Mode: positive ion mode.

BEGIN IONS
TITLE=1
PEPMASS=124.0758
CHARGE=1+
124.0757 100 C7H10NO+ (precursor)
96.0443 18 C5H6NO+ (loss of C2H4)
84.9597 9
80.0496 9 C5H6N+ (loss of C2H4O)
108.0444 3 C6H6NO+ (loss of CH4)
102.9702 1
97.0477 1
81.0529 1
100.0242 1
102.0218 1
END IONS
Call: Ion formula C7H10NO+; adduct and structure open. Possibly formed in the source. Retention time: 0.3 min.

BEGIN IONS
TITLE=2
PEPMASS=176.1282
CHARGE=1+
176.1282 100 C8H18NO3+ (precursor)
140.1072 58 C8H14NO+ (loss of 2 H2O)
101.0597 38 C5H9O2+ (loss of C3H9NO)
112.1121 20 C7H14N+ (loss of CH2O2 + H2O)
158.1174 20 C8H16NO2+ (loss of H2O)
76.0758 16 C3H10NO+ (loss of C5H8O2)
58.0655 14 C3H8N+ (loss of C5H10O3)
55.0547 12
83.0492 6 C5H7O+ (loss of C3H11NO2)
141.1104 5
70.0654 4
88.0393 3
82.0652 3
134.0449 3
112.0757 3
130.1228 3
72.0810 3 C4H10N+ (loss of C4H8O3)
149.0121 3
158.0811 2
98.0600 2
102.0630 2
59.0495 2
END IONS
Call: Level 3: related to the [M+H]+ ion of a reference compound, CC(CO)NCCCC(=O)O, with +CH2 (+14.0157 Da). 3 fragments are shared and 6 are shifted. That gives C8H17NO3 ([M+H]+). The scaffold is a hypothesis. Retention time: 0.3 min.

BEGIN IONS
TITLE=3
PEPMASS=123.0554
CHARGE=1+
123.0554 100 C6H7N2O+ (precursor)
80.0495 12 C5H6N+ (loss of HNCO)
96.0443 9 C5H6NO+ (loss of HCN)
106.0287 1 C6H4NO+ (loss of NH3)
105.0368 1
107.0731 1
END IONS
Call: C6H6N2O, seen as [M+H]+; assigned to Nicotinamide, NC(=O)c1cccnc1. Retention time: 0.3 min.
Ranked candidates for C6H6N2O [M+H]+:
Nicotinamide, NC(=O)c1cccnc1, p=0.91
not listed, p=0.09

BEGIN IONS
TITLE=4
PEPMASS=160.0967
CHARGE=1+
142.0863 100 C7H12NO2+ (loss of H2O)
98.0600 72 C5H8NO+ (loss of C2H6O2)
160.0967 30 C7H14NO3+ (precursor)
124.0758 11 C7H10NO+ (loss of 2 H2O)
86.0600 10 C4H8NO+ (loss of C3H6O2)
143.0896 9
70.0653 5 C4H8N+ (loss of C3H6O3)
101.0597 4
99.0633 4
60.0811 3
96.0807 3 C6H10N+ (loss of CH2O2 + H2O)
113.9637 3
112.0757 3 C6H10NO+ (loss of CH4O2)
142.1226 2
69.0337 2 C4H5O+ (loss of C3H9NO2)
57.0339 1 C3H5O+ (loss of C4H9NO2)
55.0547 1
100.0756 1 C5H10NO+ (loss of C2H4O2)
END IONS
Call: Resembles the [M+H]+ spectrum of N-methyldeoxynojirimycin (CN1CC(O)C(O)C(O)C1CO, m/z 178.1074); the precursor differs by -H2O. (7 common, 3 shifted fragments) Ion formula C7H14NO3+. The scaffold is a hypothesis. Retention time: 0.4 min.

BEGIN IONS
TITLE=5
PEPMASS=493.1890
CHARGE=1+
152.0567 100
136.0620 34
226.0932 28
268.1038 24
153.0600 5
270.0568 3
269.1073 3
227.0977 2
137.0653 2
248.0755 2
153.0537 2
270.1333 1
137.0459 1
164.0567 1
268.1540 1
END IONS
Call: No confident match or formula. Retention time: 0.4 min.

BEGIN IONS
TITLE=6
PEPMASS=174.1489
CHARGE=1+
174.1489 100 C9H20NO2+ (precursor)
60.0812 20 C3H10N+ (loss of C6H10O2)
128.0707 18
87.0441 6 C4H7O2+ (loss of C5H13N)
58.0655 6 C3H8N+ (loss of C6H12O2)
115.0866 5
157.0971 4
86.0600 4 C4H8NO+ (loss of C5H12O)
115.0754 4 C6H11O2+ (loss of C3H9N)
59.0733 3
102.0549 3 C4H8NO2+ (loss of C5H12)
111.0441 3
130.0864 3 C6H12NO2+ (loss of C3H8)
69.0701 3 C5H9+ (loss of C4H11NO2)
156.0655 3
84.0444 3 C4H6NO+ (loss of C5H14O)
125.0026 3
158.0811 3
69.0337 3 C4H5O+ (loss of C5H15NO)
116.0707 2 C5H10NO2+ (loss of C4H10)
83.0492 2 C5H7O+ (loss of C4H13NO)
98.0600 2
END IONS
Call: Ion formula C9H20NO2+; adduct and structure open. Retention time: 0.4 min.

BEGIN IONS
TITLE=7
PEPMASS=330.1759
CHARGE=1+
173.0810 100 C8H13O4+ (loss of C4H15NO5)
155.0703 78 C8H11O3+ (loss of C4H17NO6)
97.0284 74 C5H5O2+
113.0597 46 C6H9O2+
87.0440 39 C4H7O2+
115.0390 26 C5H7O3+
295.1383 21 C12H23O8+ (loss of H2O + NH3)
150.0914 21 C9H12NO+ (loss of C3H16O8)
59.0495 20 C3H7O+
69.0337 18 C4H5O+
201.0759 18 C9H13O5+ (loss of C3H15NO4)
57.0339 18 C3H5O+
143.0704 18 C7H11O3+ (loss of C5H17NO6)
183.0654 17 C9H11O4+ (loss of C3H17NO5)
125.0236 16 C6H5O3+
277.1281 16 C12H21O7+ (loss of 2 H2O + NH3)
85.0285 15 C4H5O2+
259.1172 13 C12H19O6+ (loss of H9NO3)
81.0336 13 C5H5O+
143.0341 12 C6H7O4+ (loss of C6H21NO5)
99.0440 11 C5H7O2+
174.0840 10
END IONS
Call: Ion formula C12H28NO9+; adduct and structure open. Retention time: 0.4 min.

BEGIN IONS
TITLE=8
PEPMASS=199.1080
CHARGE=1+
199.1080 100 C9H15N2O3+ (precursor)
181.0972 90 C9H13N2O2+ (loss of H2O)
163.0864 88 C9H11N2O+ (loss of 2 H2O)
151.0866 17 C8H11N2O+ (loss of CH4O2)
127.0503 12 C5H7N2O2+ (loss of C4H8O)
133.0762 12 C8H9N2+ (loss of CH6O3)
135.0918 11 C8H11N2+ (loss of CH2O2 + H2O)
182.0815 10 C9H12NO3+ (loss of NH3)
182.1006 10
164.0898 8
70.0653 8 C4H8N+ (loss of C5H7NO3)
128.9509 7
137.0712 7 C7H9N2O+ (loss of C2H6O2)
153.1022 7 C8H13N2O+ (loss of CH2O2)
125.0711 6 C6H9N2O+ (loss of C3H6O2)
171.0876 5
154.0863 5 C8H12NO2+ (loss of CH3NO)
121.0760 5 C7H9N2+ (loss of C2H6O3)
145.0762 5 C9H9N2+ (loss of 3 H2O)
154.1225 5
140.0708 4 C7H10NO2+ (loss of C2H5NO)
110.0600 4 C6H8NO+ (loss of C3H7NO2)
END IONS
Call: C9H15N2O3+; most likely C9H14N2O3 as [M+H]+. No structure assigned. Retention time: 0.4 min.
Ranked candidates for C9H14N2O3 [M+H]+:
2-Methyl-3-(2',3',4'-trihydroxybutyl)pyrazine, Cc1nccnc1CC(O)C(O)CO, p=0.08
4-(6-methylpyrazin-2-yl)butane-1,2,3-triol, Cc1cncc(CC(O)C(O)CO)n1, p=0.04
not listed, p=0.88

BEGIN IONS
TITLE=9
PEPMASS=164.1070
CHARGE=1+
164.1070 100 C10H14NO+ (precursor)
147.0805 79 C10H11O+ (loss of NH3)
148.0838 9
119.0856 6 C9H11+ (loss of CH3NO)
135.0806 6 C9H11O+ (loss of CH3N)
121.0649 3 C8H9O+ (loss of C2H5N)
91.0541 3
107.0491 2
81.0336 1
132.0571 1
119.0491 1
103.0389 1
END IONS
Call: Ion formula C10H14NO+; adduct and structure open. Retention time: 0.4 min.

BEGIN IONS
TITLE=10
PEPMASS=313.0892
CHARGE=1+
313.0892 100 C12H18NaO8+ (precursor)
143.0704 38 C7H11O3+ (loss of C5H7NaO5)
101.0597 17 C5H9O2+
85.0284 12 C4H5O2+
113.0598 10 C6H9O2+
161.0808 9 C7H13O4+ (loss of C5H5NaO4)
97.0285 7 C5H5O2+
185.0811 7 C9H13O4+ (loss of C3H5NaO4)
87.0441 5 C4H7O2+
167.0703 4 C9H11O3+ (loss of C3H7NaO5)
59.0495 4 C3H7O+
155.0703 3 C8H11O3+ (loss of C4H7NaO5)
111.0441 3 C6H7O2+
109.0285 2 C6H5O2+
269.1131 2
57.0339 2 C3H5O+
99.0440 2 C5H7O2+
81.0336 2 C5H5O+
83.0493 2 C5H7O+
173.0809 2 C8H13O4+ (loss of C4H5NaO4)
69.0337 2 C4H5O+
211.1077 2
END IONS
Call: Ion formula C12H18NaO8+; adduct and structure open. Another ion of the same compound would help confirm this. Retention time: 0.4 min.

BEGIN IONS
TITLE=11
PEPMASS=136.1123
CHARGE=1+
136.1124 100 C9H14N+ (precursor)
80.0496 20 C5H6N+ (loss of C4H8)
121.0649 6
57.0703 4 C4H9+ (loss of C5H5N)
59.0496 3
91.0542 3 C7H7+ (loss of C2H7N)
107.0730 3 C7H9N+•
128.9509 3
96.0444 2
110.0601 2
55.0183 2
121.0887 1
81.0530 1
93.0698 1 C7H9+ (loss of C2H5N)
73.0286 1
81.0700 1 C6H9+ (loss of C3H5N)
109.0647 1
92.0494 1 C6H6N+ (loss of C3H8)
55.9349 1
95.0490 1
65.0060 1
120.0808 1
END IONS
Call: Ion formula C9H14N+; adduct and structure open. Retention time: 0.5 min.

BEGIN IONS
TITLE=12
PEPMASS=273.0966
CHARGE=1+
69.0337 100 C4H5O+
99.0440 85 C5H7O2+ (loss of C7H10O5)
83.0492 84 C5H7O+ (loss of C7H10O6)
111.0441 83 C6H7O2+ (loss of C6H10O5)
81.0336 71 C5H5O+ (loss of C7H12O6)
127.0391 66 C6H7O3+ (loss of C6H10O4)
109.0285 63 C6H5O2+ (loss of C6H12O5)
129.0547 46 C6H9O3+ (loss of C6H8O4)
85.0284 37 C4H5O2+ (loss of C8H12O5)
71.0494 26 C4H7O+
57.0339 20 C3H5O+
55.0547 19 C4H7+
125.0235 18 C6H5O3+ (loss of C6H12O4)
273.0960 16 C12H17O7+ (precursor)
151.0390 15 C8H7O3+ (loss of C4H10O4)
140.0821 15
87.0440 14 C4H7O2+ (loss of C8H10O5)
121.0649 13 C8H9O+ (loss of C4H8O6)
61.0288 12 C2H5O2+
140.0707 12
123.0440 11 C7H7O2+ (loss of C5H10O5)
97.0284 11 C5H5O2+ (loss of C7H12O5)
END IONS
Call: Formula only (level 4): C12H16O7, [M+H]+. Retention time: 0.5 min.

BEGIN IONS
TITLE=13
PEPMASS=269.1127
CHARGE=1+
211.1078 100 C10H15N2O3+ (loss of C2H2O2)
269.1128 41 C12H17N2O5+ (precursor)
169.0971 19 C8H13N2O2+ (loss of C4H4O3)
197.0923 13 C9H13N2O3+ (loss of C3H4O2)
142.0863 10 C7H12NO2+ (loss of C5H5NO3)
69.0450 9 C3H5N2+
212.1118 9
114.0550 9 C5H8NO2+ (loss of C7H9NO3)
183.1131 7 C9H15N2O2+ (loss of C3H2O3)
101.0597 7 C5H9O2+ (loss of C7H8N2O3)
82.0652 6 C5H8N+ (loss of C7H9NO5)
127.0391 5 C6H7O3+ (loss of C6H10N2O2)
56.0499 5 C3H6N+
136.0621 4
152.0567 3
252.0862 3
252.1225 3
55.0547 3
223.1075 3
152.0706 3
81.0336 3
126.1279 3
END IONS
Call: C12H17N2O5+; most likely C12H16N2O5 as [M+H]+. No structure assigned. Retention time: 0.5 min.

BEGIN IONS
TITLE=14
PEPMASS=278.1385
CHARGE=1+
278.1383 100 C15H20NO4+ (precursor)
113.0597 48 C6H9O2+ (loss of C9H11NO2)
97.0284 45 C5H5O2+ (loss of C10H15NO2)
143.0704 32 C7H11O3+ (loss of C8H9NO)
85.0285 31 C4H5O2+ (loss of C11H15NO2)
81.0336 20 C5H5O+ (loss of C10H15NO3)
70.0653 17 C4H8N+
59.0496 16 C3H7O+
87.0441 14 C4H7O2+ (loss of C11H13NO2)
101.0598 14 C5H9O2+ (loss of C10H11NO2)
127.0391 12 C6H7O3+ (loss of C9H13NO)
185.0811 9 C9H13O4+ (loss of C6H7N)
99.0439 9 C5H7O2+ (loss of C10H13NO2)
260.1276 9 C15H18NO3+ (loss of H2O)
201.0914 8 C13H13O2+ (loss of C2H7NO2)
130.0866 8 C6H12NO2+ (loss of C9H8O2)
262.1436 8
155.0704 7 C8H11O3+ (loss of C7H9NO)
193.0862 7 C11H13O3+ (loss of C4H7NO)
103.0389 7 C4H7O3+ (loss of C11H13NO)
111.0441 6 C6H7O2+ (loss of C9H13NO2)
170.0812 6 C8H12NO3+ (loss of C7H8O)
END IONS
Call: C15H20NO4+; most likely C15H19NO4 as [M+H]+. No structure assigned. Retention time: 0.5 min.

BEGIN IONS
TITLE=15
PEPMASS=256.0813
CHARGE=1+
192.0657 100 C10H10NO3+ (loss of CH2O2 + H2O)
164.0706 52 C9H10NO2+ (loss of C2H4O4)
238.0710 47 C11H12NO5+ (loss of H2O)
256.0813 33 C11H14NO6+ (precursor)
182.0815 32 C9H12NO3+ (loss of C2H2O3)
126.0553 20 C6H8NO2+ (loss of C5H6O4)
140.1437 17
136.0760 17 C8H10NO+ (loss of C3H4O5)
100.0756 16 C5H10NO+ (loss of C6H4O5)
210.0760 15 C10H12NO4+ (loss of CH2O2)
84.0445 15 C4H6NO+ (loss of C7H8O5)
238.1078 15
142.0502 14 C6H8NO3+ (loss of C5H6O3)
140.0711 14 C7H10NO2+ (loss of C4H4O4)
128.1073 14
239.1390 14
70.0655 14 C4H8N+ (loss of C7H6O6)
114.0551 11 C5H8NO2+ (loss of C6H6O4)
193.0694 11
185.1035 11
194.0813 11 C10H12NO3+ (loss of CH2O3)
98.0600 10 C5H8NO+ (loss of C6H6O5)
END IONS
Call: C11H14NO6+; most likely C11H13NO6 as [M+H]+. No structure assigned. Retention time: 0.6 min.
Ranked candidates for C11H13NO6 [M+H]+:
2-(3,4-dimethyl-2,5-dioxopyrrol-1-yl)pentanedioic acid, CC1=C(C)C(=O)N(C(CCC(=O)O)C(=O)O)C1=O, p=0.11
not listed, p=0.89

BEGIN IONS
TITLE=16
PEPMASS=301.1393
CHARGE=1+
283.1286 100 C13H19N2O5+ (loss of H2O)
128.0708 69 C6H10NO2+ (loss of C7H11NO4)
116.0707 57 C5H10NO2+ (loss of C8H11NO4)
140.0708 38 C7H10NO2+ (loss of C6H11NO4)
70.0653 21 C4H8N+
227.1033 21 C10H15N2O4+ (loss of C3H6O2)
98.0601 19 C5H8NO+
301.1400 17 C13H21N2O6+ (precursor)
284.1333 16
239.1027 16 C11H15N2O4+ (loss of C2H6O2)
158.0812 14 C7H12NO3+ (loss of C6H9NO3)
258.1125 9
284.1128 9 C13H18NO6+ (loss of NH3)
127.0393 9 C6H7O3+ (loss of C7H14N2O3)
209.0925 7 C10H13N2O3+ (loss of C3H8O3)
122.0604 7 C7H8NO+ (loss of C6H13NO5)
96.0444 6 C5H6NO+
110.0604 6 C6H8NO+ (loss of C7H13NO5)
142.0868 6 C7H12NO2+ (loss of C6H9NO4)
265.1183 5 C13H17N2O4+ (loss of 2 H2O)
81.0337 5 C5H5O+
181.0977 5 C9H13N2O2+ (loss of C4H8O4)
END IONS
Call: C13H21N2O6+; most likely C13H20N2O6 as [M+H]+. No structure assigned. Retention time: 0.6 min.

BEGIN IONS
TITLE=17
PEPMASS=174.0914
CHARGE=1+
174.0915 100 C11H12NO+ (precursor)
81.0336 13 C5H5O+ (loss of C6H7N)
115.0755 2
87.0440 2
144.0809 1 C10H10N+ (loss of CH2O)
125.0026 1
156.1382 1
72.0810 1
END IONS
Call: Ion formula C11H12NO+; adduct and structure open. Retention time: 0.6 min.

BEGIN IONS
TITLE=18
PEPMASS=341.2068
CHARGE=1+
178.1227 100 C11H16NO+ (loss of C6H13NO4)
341.2068 89 C17H29N2O5+ (precursor)
216.1229 77 C10H18NO4+ (loss of C7H11NO)
323.1960 39 C17H27N2O4+ (loss of H2O)
238.1434 33 C13H20NO3+ (loss of C4H9NO2)
250.1433 12 C14H20NO3+ (loss of C3H9NO2)
179.1262 12
254.1387 11 C13H20NO4+ (loss of C4H9NO)
305.1854 11 C17H25N2O3+ (loss of 2 H2O)
136.0759 10 C8H10NO+
86.0601 10 C4H8NO+
180.1385 10 C11H18NO+ (loss of C6H11NO4)
258.1336 9 C12H20NO5+ (loss of C5H9N)
84.0808 9 C5H10N+
70.0654 9 C4H8N+
252.1590 9 C14H22NO3+ (loss of C3H7NO2)
324.1993 8
148.1123 8 C10H14N+ (loss of C7H15NO5)
176.1072 7 C11H14NO+ (loss of C6H15NO4)
275.1754 7 C16H23N2O2+ (loss of CH6O3)
98.0600 6 C5H8NO+
217.1262 6
END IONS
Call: C17H29N2O5+; most likely C17H28N2O5 as [M+H]+. No structure assigned. Retention time: 0.7 min.

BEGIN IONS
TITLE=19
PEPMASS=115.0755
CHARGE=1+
69.0701 100 C5H9+ (loss of CH2O2)
73.0650 15 C4H9O+ (loss of C2H2O)
115.0755 7 C6H11O2+ (precursor)
70.0735 6
97.0648 6 C6H9O+ (loss of H2O)
55.0547 4
72.0810 3
98.0965 2
70.0654 2
67.0545 2
72.9374 2
55.9348 2
55.0183 1
91.0573 1
END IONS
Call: C6H11O2+; most likely C6H10O2 as [M+H]+. No structure assigned. Likely class: Lactones. Retention time: 0.8 min.
Ranked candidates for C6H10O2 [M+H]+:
Caprolactone, O=C1CCCCCO1, p=0.22
5-Hexanolide, CC1CCCC(=O)O1, p=0.05
Gamma-Caprolactone, CCC1CCC(=O)O1, p=0.04
not listed, p=0.69

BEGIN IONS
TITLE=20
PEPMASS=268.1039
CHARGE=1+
87.0441 100 C4H7O2+ (loss of C6H7N5O2)
194.0675 47 C7H8N5O2+ (loss of C3H6O2)
164.0568 33 C6H6N5O+ (loss of C4H8O3)
152.0569 24 C5H6N5O+ (loss of C5H8O3)
136.0621 19 C5H6N5+ (loss of C5H8O4)
126.1280 18
211.1442 13
140.0456 10 C5H6N3O2+ (loss of C5H8N2O2)
268.1043 9 C10H14N5O4+ (precursor)
223.1066 8
187.0052 7
81.0336 6 C5H5O+ (loss of C5H9N5O3)
88.0475 6
222.0762 6
140.0709 5 C7H10NO2+ (loss of C3H4N4O2)
129.8688 5
253.0950 5
233.0807 5
252.0861 5
204.0656 5
78.9414 5
180.1022 5
END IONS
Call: C10H14N5O4+; most likely C10H13N5O4 as [M+H]+. No structure assigned. Retention time: 0.8 min.

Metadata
Organism or sample type: Homo sapiens
Mass spectrometer: Q Exactive
Method: positive mode, Q Exactive
Clinical group: schizophrenia
Material: stool
Data set: Schizophrenia and aging study
